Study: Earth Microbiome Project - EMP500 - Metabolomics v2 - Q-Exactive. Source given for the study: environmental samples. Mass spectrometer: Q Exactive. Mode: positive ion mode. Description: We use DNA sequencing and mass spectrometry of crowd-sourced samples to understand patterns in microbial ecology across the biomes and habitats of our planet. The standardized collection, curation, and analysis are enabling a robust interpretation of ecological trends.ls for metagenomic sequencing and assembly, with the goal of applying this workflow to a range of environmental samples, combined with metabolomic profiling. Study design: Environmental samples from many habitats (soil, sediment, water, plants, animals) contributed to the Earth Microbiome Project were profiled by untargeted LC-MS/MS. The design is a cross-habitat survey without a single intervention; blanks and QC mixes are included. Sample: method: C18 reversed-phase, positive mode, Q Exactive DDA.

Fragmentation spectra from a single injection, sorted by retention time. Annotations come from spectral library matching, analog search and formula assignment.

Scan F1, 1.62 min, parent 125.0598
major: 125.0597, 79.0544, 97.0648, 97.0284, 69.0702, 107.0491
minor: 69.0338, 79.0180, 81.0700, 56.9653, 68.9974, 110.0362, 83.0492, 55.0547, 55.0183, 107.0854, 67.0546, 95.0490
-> Ion formula C7H9O2+; adduct and structure open.
Peak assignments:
55.0183: C3H3O+ (C4H6O lost)
55.0547: C4H7+ (C3H2O2 lost)
67.0546: C5H7+ (C2H2O2 lost)
68.9974: C3HO2+ (C4H8 lost)
69.0338: C4H5O+ (C3H4O lost)
69.0702: C5H9+ (C2O2 lost)
79.0180: C5H3O+ (C2H6O lost)
79.0544: C6H7+ (CH2O2 lost)
81.0700: C6H9+ (CO2 lost)
83.0492: C5H7O+ (C2H2O lost)
95.0490: C6H7O+ (CH2O lost)
97.0284: C5H5O2+ (C2H4 lost)
97.0648: C6H9O+ (CO lost)
107.0491: C7H7O+ (H2O lost)
110.0362: C6H6O2+•
125.0597: precursor

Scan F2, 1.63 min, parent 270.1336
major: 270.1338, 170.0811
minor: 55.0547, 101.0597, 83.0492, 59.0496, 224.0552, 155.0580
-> Ion C13H20NO5+, likely [M+H]+ of C13H19NO5; structure open.
Peak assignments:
55.0547: C4H7+
59.0496: C3H7O+
83.0492: C5H7O+
101.0597: C5H9O2+
170.0811: C8H12NO3+
270.1338: precursor

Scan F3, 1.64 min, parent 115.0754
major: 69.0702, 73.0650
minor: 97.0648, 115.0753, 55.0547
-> Ion C6H11O2+, likely [M+H]+ of C6H10O2; structure open. Class: Lactones.
Peak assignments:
55.0547: C4H7+ (C2H4O2 lost)
69.0702: C5H9+ (CH2O2 lost)
73.0650: C4H9O+ (C2H2O lost)
97.0648: C6H9O+ (H2O lost)
115.0753: precursor

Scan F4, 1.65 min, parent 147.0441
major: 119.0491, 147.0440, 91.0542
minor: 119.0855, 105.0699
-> Ion formula C9H7O2+; adduct and structure open.
Peak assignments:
91.0542: C7H7+ (C2O2 lost)
119.0491: C8H7O+ (CO lost)
147.0440: precursor

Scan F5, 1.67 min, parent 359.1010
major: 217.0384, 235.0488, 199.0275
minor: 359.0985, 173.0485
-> Unassigned.

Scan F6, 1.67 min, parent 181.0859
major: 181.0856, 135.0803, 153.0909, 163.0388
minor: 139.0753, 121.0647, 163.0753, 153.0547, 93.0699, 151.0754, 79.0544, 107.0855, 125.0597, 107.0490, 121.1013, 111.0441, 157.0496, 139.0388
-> Ion formula C10H13O3+; adduct and structure open.
Peak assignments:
79.0544: C6H7+
93.0699: C7H9+ (C3H4O3 lost)
107.0490: C7H7O+ (C3H6O2 lost)
107.0855: C8H11+ (C2H2O3 lost)
111.0441: C6H7O2+ (C4H6O lost)
121.0647: C8H9O+ (C2H4O2 lost)
125.0597: C7H9O2+ (C3H4O lost)
135.0803: C9H11O+ (CH2O2 lost)
139.0388: C7H7O3+ (C3H6 lost)
139.0753: C8H11O2+ (C2H2O lost)
151.0754: C9H11O2+ (CH2O lost)
153.0547: C8H9O3+ (C2H4 lost)
153.0909: C9H13O2+ (CO lost)
163.0753: C10H11O2+ (H2O lost)
181.0856: precursor

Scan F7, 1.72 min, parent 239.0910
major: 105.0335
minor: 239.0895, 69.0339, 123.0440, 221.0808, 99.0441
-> Ion C12H15O5+, likely [M+H]+ of C12H14O5; structure open. Class: Benzene and substituted derivatives.
Peak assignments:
69.0339: C4H5O+
99.0441: C5H7O2+
105.0335: C7H5O+
123.0440: C7H7O2+
221.0808: C12H13O4+ (H2O lost)
239.0895: precursor

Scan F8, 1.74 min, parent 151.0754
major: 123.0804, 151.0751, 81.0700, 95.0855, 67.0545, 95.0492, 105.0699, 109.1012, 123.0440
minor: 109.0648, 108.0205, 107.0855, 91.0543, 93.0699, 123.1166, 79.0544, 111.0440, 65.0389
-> Ion formula C9H11O2+; adduct and structure open.
Peak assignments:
65.0389: C5H5+ (C4H6O2 lost)
67.0545: C5H7+ (C4H4O2 lost)
79.0544: C6H7+ (C3H4O2 lost)
81.0700: C6H9+ (C3H2O2 lost)
91.0543: C7H7+ (C2H4O2 lost)
93.0699: C7H9+ (C2H2O2 lost)
95.0492: C6H7O+ (C3H4O lost)
95.0855: C7H11+ (C2O2 lost)
105.0699: C8H9+ (CH2O2 lost)
107.0855: C8H11+ (CO2 lost)
108.0205: C6H4O2+•
109.0648: C7H9O+ (C2H2O lost)
111.0440: C6H7O2+ (C3H4 lost)
123.0440: C7H7O2+ (C2H4 lost)
123.0804: C8H11O+ (CO lost)
151.0751: precursor

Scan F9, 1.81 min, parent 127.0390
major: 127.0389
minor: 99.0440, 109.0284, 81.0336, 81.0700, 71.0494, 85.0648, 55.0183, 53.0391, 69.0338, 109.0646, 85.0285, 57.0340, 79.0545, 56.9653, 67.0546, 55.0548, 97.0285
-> Ion formula C6H7O3+; adduct and structure open.
Peak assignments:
53.0391: C4H5+ (C2H2O3 lost)
55.0183: C3H3O+ (C3H4O2 lost)
55.0548: C4H7+ (C2O3 lost)
57.0340: C3H5O+ (C3H2O2 lost)
69.0338: C4H5O+ (C2H2O2 lost)
71.0494: C4H7O+ (C2O2 lost)
81.0336: C5H5O+ (CH2O2 lost)
85.0285: C4H5O2+ (C2H2O lost)
97.0285: C5H5O2+ (CH2O lost)
99.0440: C5H7O2+ (CO lost)
109.0284: C6H5O2+ (H2O lost)
127.0389: precursor

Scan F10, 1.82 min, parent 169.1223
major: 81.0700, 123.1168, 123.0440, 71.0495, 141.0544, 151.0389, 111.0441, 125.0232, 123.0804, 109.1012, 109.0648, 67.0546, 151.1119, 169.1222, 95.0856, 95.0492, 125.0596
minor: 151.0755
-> Ion formula C10H17O2+; adduct and structure open.
Peak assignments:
67.0546: C5H7+
71.0495: C4H7O+ (C6H10O lost)
81.0700: C6H9+ (C4H8O2 lost)
95.0492: C6H7O+ (C4H10O lost)
95.0856: C7H11+ (C3H6O2 lost)
109.0648: C7H9O+ (C3H8O lost)
109.1012: C8H13+ (C2H4O2 lost)
111.0441: C6H7O2+ (C4H10 lost)
123.0804: C8H11O+ (C2H6O lost)
123.1168: C9H15+ (CH2O2 lost)
125.0596: C7H9O2+ (C3H8 lost)
151.1119: C10H15O+ (H2O lost)
169.1222: precursor

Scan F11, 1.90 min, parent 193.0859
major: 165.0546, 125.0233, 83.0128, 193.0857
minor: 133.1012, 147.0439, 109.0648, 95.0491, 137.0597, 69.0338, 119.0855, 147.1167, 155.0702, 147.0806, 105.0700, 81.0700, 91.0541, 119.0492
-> Ion formula C11H13O3+; adduct and structure open.
Peak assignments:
69.0338: C4H5O+
81.0700: C6H9+
83.0128: C4H3O2+
91.0541: C7H7+
95.0491: C6H7O+ (C5H6O2 lost)
105.0700: C8H9+ (C3H4O3 lost)
109.0648: C7H9O+ (C4H4O2 lost)
119.0492: C8H7O+ (C3H6O2 lost)
119.0855: C9H11+ (C2H2O3 lost)
125.0233: C6H5O3+ (C5H8 lost)
137.0597: C8H9O2+ (C3H4O lost)
147.0439: C9H7O2+ (C2H6O lost)
147.0806: C10H11O+ (CH2O2 lost)
155.0702: C8H11O3+ (C3H2 lost)
165.0546: C9H9O3+ (C2H4 lost)
193.0857: precursor

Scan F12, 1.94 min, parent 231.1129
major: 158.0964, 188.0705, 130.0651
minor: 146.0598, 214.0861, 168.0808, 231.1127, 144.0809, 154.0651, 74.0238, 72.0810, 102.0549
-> Putatively Tetrahydroharman-3-carboxylic acid (C13H14N2O2, [M+H]+): CC1NC(C(=O)O)Cc2c1[nH]c1ccccc21 Stereochemistry is not determined. Belongs to Harmala alkaloids.
Peak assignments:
74.0238: C2H4NO2+
102.0549: C4H8NO2+
130.0651: C9H8N+ indolylmethyl (quinolinium)
144.0809: C10H10N+ (C3H5NO2 lost)
146.0598: C9H8NO+ (C4H7NO lost)
154.0651: C11H8N+ (C2H7NO2 lost)
158.0964: C11H12N+ (C2H3NO2 lost)
168.0808: C12H10N+ (CH5NO2 lost)
188.0705: C11H10NO2+ (C2H5N lost)
214.0861: C13H12NO2+ (NH3 lost)
231.1127: precursor

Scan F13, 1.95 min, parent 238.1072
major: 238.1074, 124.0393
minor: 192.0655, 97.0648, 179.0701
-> Ion formula C12H16NO4+; adduct and structure open.
Peak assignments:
97.0648: C6H9O+
124.0393: C6H6NO2+
179.0701: C10H11O3+ (C2H5NO lost)
192.0655: C10H10NO3+ (C2H6O lost)
238.1074: precursor

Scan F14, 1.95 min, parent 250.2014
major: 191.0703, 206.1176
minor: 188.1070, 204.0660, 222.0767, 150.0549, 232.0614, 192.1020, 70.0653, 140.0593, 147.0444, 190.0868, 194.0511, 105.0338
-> Not annotated.

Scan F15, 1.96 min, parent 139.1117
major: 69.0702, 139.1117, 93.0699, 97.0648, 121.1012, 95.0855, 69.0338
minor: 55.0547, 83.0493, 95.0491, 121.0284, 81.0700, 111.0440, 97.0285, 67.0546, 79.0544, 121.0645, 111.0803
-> Ion formula C9H15O+; adduct and structure open.
Peak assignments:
55.0547: C4H7+ (C5H8O lost)
67.0546: C5H7+ (C4H8O lost)
69.0338: C4H5O+ (C5H10 lost)
69.0702: C5H9+ (C4H6O lost)
79.0544: C6H7+ (C3H8O lost)
81.0700: C6H9+ (C3H6O lost)
83.0493: C5H7O+ (C4H8 lost)
93.0699: C7H9+ (C2H6O lost)
95.0491: C6H7O+ (C3H8 lost)
95.0855: C7H11+ (C2H4O lost)
97.0648: C6H9O+ (C3H6 lost)
111.0803: C7H11O+ (C2H4 lost)
139.1117: precursor

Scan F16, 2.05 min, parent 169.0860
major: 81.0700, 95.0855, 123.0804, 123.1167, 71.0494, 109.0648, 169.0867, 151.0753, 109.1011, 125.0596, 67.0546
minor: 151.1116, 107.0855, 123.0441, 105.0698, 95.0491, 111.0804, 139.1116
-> Ion formula C9H13O3+; adduct and structure open.
Peak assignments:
67.0546: C5H7+
71.0494: C4H7O+ (C5H6O2 lost)
81.0700: C6H9+ (C3H4O3 lost)
95.0491: C6H7O+ (C3H6O2 lost)
95.0855: C7H11+ (C2H2O3 lost)
105.0698: C8H9+ (CH2O2 + H2O lost)
107.0855: C8H11+ (CH2O3 lost)
109.0648: C7H9O+ (C2H4O2 lost)
111.0804: C7H11O+ (C2H2O2 lost)
123.0441: C7H7O2+ (C2H6O lost)
123.0804: C8H11O+ (CH2O2 lost)
125.0596: C7H9O2+ (C2H4O lost)
151.0753: C9H11O2+ (H2O lost)
169.0867: precursor

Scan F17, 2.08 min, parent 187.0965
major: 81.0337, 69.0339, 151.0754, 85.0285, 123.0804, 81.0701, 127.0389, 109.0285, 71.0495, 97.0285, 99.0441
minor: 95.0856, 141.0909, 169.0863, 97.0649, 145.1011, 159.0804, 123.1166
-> Ion formula C9H15O4+; adduct and structure open.
Peak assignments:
69.0339: C4H5O+
71.0495: C4H7O+
81.0337: C5H5O+
81.0701: C6H9+
85.0285: C4H5O2+
95.0856: C7H11+ (C2H4O4 lost)
97.0285: C5H5O2+ (C4H10O2 lost)
97.0649: C6H9O+ (C3H6O3 lost)
99.0441: C5H7O2+ (C4H8O2 lost)
109.0285: C6H5O2+ (C3H10O2 lost)
123.0804: C8H11O+ (CH2O2 + H2O lost)
127.0389: C6H7O3+ (C3H8O lost)
141.0909: C8H13O2+ (CH2O2 lost)
151.0754: C9H11O2+ (2 H2O lost)
169.0863: C9H13O3+ (H2O lost)

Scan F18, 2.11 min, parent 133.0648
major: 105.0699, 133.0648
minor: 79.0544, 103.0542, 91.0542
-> Ion formula C9H9O+; adduct and structure open.
Peak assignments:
79.0544: C6H7+ (C3H2O lost)
91.0542: C7H7+ (C2H2O lost)
103.0542: C8H7+ (CH2O lost)
105.0699: C8H9+ (CO lost)
133.0648: precursor

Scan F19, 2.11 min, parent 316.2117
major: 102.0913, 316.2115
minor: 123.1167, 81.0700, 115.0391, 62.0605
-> Ion C16H30NO5+, likely [M+H]+ of C16H29NO5; structure open. Class: Fatty Acyls.
Chance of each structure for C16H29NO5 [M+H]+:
COC(=O)CCC(=O)OCCN1C(C)(C)CC(O)CC1(C)C 0.11
CC1(C)CC(OC(=O)CCCC(=O)O)CC(C)(C)N1CCO (in silico) 0.03
COC(=O)CCC(=O)OC1CC(C)(C)N(CCO)C(C)(C)C1 (in silico) 0.03
something else 0.83
Peak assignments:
62.0605: C2H8NO+
81.0700: C6H9+
102.0913: C5H12NO+
115.0391: C5H7O3+
123.1167: C9H15+
316.2115: precursor

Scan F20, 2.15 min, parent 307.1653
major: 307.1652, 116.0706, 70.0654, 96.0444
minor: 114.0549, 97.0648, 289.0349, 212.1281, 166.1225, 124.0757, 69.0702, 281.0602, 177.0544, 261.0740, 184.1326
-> Ion formula C16H23N2O4+; adduct and structure open. Class: Carboxylic acids and derivatives.
Peak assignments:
69.0702: C5H9+
70.0654: C4H8N+
96.0444: C5H6NO+
97.0648: C6H9O+
114.0549: C5H8NO2+
116.0706: C5H10NO2+
124.0757: C7H10NO+
166.1225: C10H16NO+
177.0544: C10H9O3+
184.1326: C10H18NO2+
212.1281: C11H18NO3+ (C5H5NO lost)
307.1652: precursor

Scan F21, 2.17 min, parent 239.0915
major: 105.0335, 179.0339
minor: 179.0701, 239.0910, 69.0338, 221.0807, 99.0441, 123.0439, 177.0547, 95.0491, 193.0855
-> Ion C12H15O5+, likely [M+H]+ of C12H14O5; structure open. Class: Benzene and substituted derivatives.
Peak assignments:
69.0338: C4H5O+
95.0491: C6H7O+
99.0441: C5H7O2+
105.0335: C7H5O+
123.0439: C7H7O2+
177.0547: C10H9O3+ (C2H6O2 lost)
179.0339: C9H7O4+ (C3H8O lost)
179.0701: C10H11O3+ (C2H4O2 lost)
193.0855: C11H13O3+ (CH2O2 lost)
221.0807: C12H13O4+ (H2O lost)
239.0910: precursor

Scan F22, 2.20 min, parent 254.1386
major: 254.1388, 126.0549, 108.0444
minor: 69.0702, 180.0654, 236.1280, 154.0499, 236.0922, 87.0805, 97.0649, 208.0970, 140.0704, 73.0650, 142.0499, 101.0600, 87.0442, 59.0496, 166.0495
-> Ion formula C13H20NO4+; adduct and structure open.
Peak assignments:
59.0496: C3H7O+
69.0702: C5H9+
73.0650: C4H9O+
87.0442: C4H7O2+
87.0805: C5H11O+
97.0649: C6H9O+
101.0600: C5H9O2+
108.0444: C6H6NO+
126.0549: C6H8NO2+
140.0704: C7H10NO2+
142.0499: C6H8NO3+
154.0499: C7H8NO3+
166.0495: C8H8NO3+ (C5H12O lost)
180.0654: C9H10NO3+ (C4H10O lost)
208.0970: C11H14NO3+ (C2H6O lost)
236.1280: C13H18NO3+ (H2O lost)
254.1388: precursor

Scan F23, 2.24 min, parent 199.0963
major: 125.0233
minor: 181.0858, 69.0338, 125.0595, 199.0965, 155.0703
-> Ion C10H15O4+, likely [M+H]+ of C10H14O4; structure open. Class: Pyrans.
Chance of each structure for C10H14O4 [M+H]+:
Germicidin M, Cc1c(O)cc(C(C)C(C)O)oc1=O 0.45
something else 0.55
Peak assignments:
69.0338: C4H5O+
125.0233: C6H5O3+ (C4H10O lost)
125.0595: C7H9O2+ (C3H6O2 lost)
155.0703: C8H11O3+ (C2H4O lost)
181.0858: C10H13O3+ (H2O lost)
199.0965: precursor

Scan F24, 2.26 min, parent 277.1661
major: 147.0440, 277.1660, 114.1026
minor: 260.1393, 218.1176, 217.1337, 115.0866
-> Level 3: C14H20N4O2 | [M+H]+ | Coumaroyl agmatine or isomer | NC(N)=NCCCCNC(=O)C=Cc1ccc(O)cc1. Class: Phenylpropanoids and polyketides / Cinnamic acids and derivatives.
Peak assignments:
114.1026: C5H12N3+
115.0866: C5H11N2O+
147.0440: C9H7O2+
217.1337: C13H17N2O+ (CH4N2O lost)
218.1176: C13H16NO2+ (CH5N3 lost)
260.1393: C14H18N3O2+ (NH3 lost)
277.1660: precursor

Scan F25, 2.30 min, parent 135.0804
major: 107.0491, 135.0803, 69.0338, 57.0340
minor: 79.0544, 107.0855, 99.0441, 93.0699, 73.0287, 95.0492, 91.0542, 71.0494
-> Ion formula C9H11O+; adduct and structure open.
Peak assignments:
57.0340: C3H5O+ (C6H6 lost)
69.0338: C4H5O+ (C5H6 lost)
71.0494: C4H7O+ (C5H4 lost)
79.0544: C6H7+ (C3H4O lost)
91.0542: C7H7+ (C2H4O lost)
93.0699: C7H9+ (C2H2O lost)
95.0492: C6H7O+ (C3H4 lost)
107.0491: C7H7O+ (C2H4 lost)
107.0855: C8H11+ (CO lost)
135.0803: precursor

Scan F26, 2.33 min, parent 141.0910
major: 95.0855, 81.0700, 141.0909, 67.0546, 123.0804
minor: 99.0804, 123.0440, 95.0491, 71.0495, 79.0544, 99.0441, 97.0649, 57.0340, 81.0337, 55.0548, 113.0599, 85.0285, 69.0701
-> Ion C8H13O2+, likely [M+H]+ of C8H12O2; structure open.
Peak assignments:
55.0548: C4H7+ (C4H6O2 lost)
57.0340: C3H5O+ (C5H8O lost)
67.0546: C5H7+ (C3H6O2 lost)
69.0701: C5H9+ (C3H4O2 lost)
71.0495: C4H7O+ (C4H6O lost)
79.0544: C6H7+ (C2H6O2 lost)
81.0337: C5H5O+ (C3H8O lost)
81.0700: C6H9+ (C2H4O2 lost)
85.0285: C4H5O2+ (C4H8 lost)
95.0491: C6H7O+ (C2H6O lost)
95.0855: C7H11+ (CH2O2 lost)
97.0649: C6H9O+ (C2H4O lost)
99.0441: C5H7O2+ (C3H6 lost)
99.0804: C6H11O+ (C2H2O lost)
113.0599: C6H9O2+ (C2H4 lost)
123.0804: C8H11O+ (H2O lost)
141.0909: precursor

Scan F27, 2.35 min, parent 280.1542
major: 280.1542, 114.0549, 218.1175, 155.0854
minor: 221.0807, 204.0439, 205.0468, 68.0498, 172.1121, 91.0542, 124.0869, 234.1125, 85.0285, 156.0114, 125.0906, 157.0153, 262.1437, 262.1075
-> Ion formula C15H22NO4+; adduct and structure open.
Peak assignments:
68.0498: C4H6N+
85.0285: C4H5O2+
91.0542: C7H7+
114.0549: C5H8NO2+
155.0854: C12H11+
172.1121: C12H14N+
218.1175: C13H16NO2+ (C2H6O2 lost)
221.0807: C12H13O4+ (C3H9N lost)
234.1125: C13H16NO3+ (C2H6O lost)
262.1437: C15H20NO3+ (H2O lost)
280.1542: precursor

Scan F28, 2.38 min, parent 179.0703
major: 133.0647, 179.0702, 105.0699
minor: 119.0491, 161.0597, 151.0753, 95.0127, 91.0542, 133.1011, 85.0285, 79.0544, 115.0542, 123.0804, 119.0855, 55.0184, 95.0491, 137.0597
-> Ion formula C10H11O3+; adduct and structure open.
Peak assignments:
55.0184: C3H3O+
79.0544: C6H7+
85.0285: C4H5O2+ (C6H6O lost)
91.0542: C7H7+ (C3H4O3 lost)
95.0127: C5H3O2+ (C5H8O lost)
95.0491: C6H7O+ (C4H4O2 lost)
105.0699: C8H9+ (C2H2O3 lost)
115.0542: C9H7+ (CH2O2 + H2O lost)
119.0491: C8H7O+ (C2H4O2 lost)
123.0804: C8H11O+ (C2O2 lost)
133.0647: C9H9O+ (CH2O2 lost)
137.0597: C8H9O2+ (C2H2O lost)
151.0753: C9H11O2+ (CO lost)
161.0597: C10H9O2+ (H2O lost)
179.0702: precursor

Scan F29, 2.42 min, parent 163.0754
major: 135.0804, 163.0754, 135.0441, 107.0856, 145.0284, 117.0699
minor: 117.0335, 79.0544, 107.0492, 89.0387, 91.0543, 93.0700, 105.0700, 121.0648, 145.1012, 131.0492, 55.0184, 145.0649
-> Ion formula C10H11O2+; adduct and structure open.
Peak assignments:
55.0184: C3H3O+
79.0544: C6H7+ (C4H4O2 lost)
89.0387: C7H5+ (C3H6O2 lost)
91.0543: C7H7+ (C3H4O2 lost)
93.0700: C7H9+ (C3H2O2 lost)
105.0700: C8H9+ (C2H2O2 lost)
107.0492: C7H7O+ (C3H4O lost)
107.0856: C8H11+ (C2O2 lost)
117.0335: C8H5O+ (C2H6O lost)
117.0699: C9H9+ (CH2O2 lost)
121.0648: C8H9O+ (C2H2O lost)
131.0492: C9H7O+ (CH4O lost)
135.0441: C8H7O2+ (C2H4 lost)
135.0804: C9H11O+ (CO lost)
145.0649: C10H9O+ (H2O lost)
163.0754: precursor
